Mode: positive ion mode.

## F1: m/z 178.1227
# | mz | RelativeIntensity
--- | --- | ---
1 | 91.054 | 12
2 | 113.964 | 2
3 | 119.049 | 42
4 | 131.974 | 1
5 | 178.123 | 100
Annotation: The ion is C11H16NO+. Estimated probability 1.00. Observed at 0.8 min.
Possible structures for C11H16NO [M]+ (probability): trimethyl(phenacyl)azanium, C[N+](C)(C)CC(=O)c1ccccc1, p=0.16; not listed, p=0.84

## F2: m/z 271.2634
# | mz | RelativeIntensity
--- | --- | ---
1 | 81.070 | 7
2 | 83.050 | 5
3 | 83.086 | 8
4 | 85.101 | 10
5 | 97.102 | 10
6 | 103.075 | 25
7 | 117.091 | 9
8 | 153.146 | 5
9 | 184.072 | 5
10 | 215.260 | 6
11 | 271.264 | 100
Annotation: Likely formula C17H34O2 ([M+H]+, ion C17H35O2+). Likely class: Fatty Acyls. Estimated probability 0.92. Observed at 0.3 min.
Possible structures for C17H34O2 [M+H]+ (probability): Methyl hexadecanoate, CCCCCCCCCCCCCCCC(=O)OC, p=0.30; Ethyl pentadecanoate, CCCCCCCCCCCCCCC(=O)OCC, p=0.04; not listed, p=0.66

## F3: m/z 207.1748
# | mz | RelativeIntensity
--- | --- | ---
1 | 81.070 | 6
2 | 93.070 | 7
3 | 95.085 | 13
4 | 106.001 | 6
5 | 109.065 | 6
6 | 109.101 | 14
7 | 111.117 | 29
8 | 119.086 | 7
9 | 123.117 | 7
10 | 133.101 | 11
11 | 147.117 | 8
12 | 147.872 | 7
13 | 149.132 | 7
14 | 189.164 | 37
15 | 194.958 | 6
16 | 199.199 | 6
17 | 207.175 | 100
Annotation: Likely formula C14H22O ([M+H]+, ion C14H23O+). Likely class: Organooxygen compounds. Estimated probability 0.92. Observed at 0.4 min.
Possible structures for C14H22O [M+H]+ (probability): CC(=O)C(C)=CC1C(C)=CCCC1(C)C, p=0.07; 4-(1,2,2-trimethylcyclopentyl)cyclohex-3-en-1-one, CC1(C)CCCC1(C)C1=CCC(=O)CC1, p=0.03; not listed, p=0.90

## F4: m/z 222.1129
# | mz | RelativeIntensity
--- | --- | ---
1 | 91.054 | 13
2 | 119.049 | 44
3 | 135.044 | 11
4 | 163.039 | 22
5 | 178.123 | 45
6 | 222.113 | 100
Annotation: The ion is C12H16NO3+. Estimated probability 1.00. Observed at 0.7 min.

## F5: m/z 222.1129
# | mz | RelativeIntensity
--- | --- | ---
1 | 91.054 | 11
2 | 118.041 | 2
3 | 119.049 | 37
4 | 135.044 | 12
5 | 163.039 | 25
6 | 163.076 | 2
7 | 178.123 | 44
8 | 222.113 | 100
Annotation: The ion is C12H16NO3+. Estimated probability 1.00. Observed at 1.1 min.

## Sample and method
Mass spectrometer: Q-Exactive
Study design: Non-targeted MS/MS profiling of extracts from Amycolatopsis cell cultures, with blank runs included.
Method: Q-Exactive LC-MS/MS
Run type: blank
Title: Amycolatopsis Extracts
Tags: Amycolatopsis, LC-MS/MS, extracts
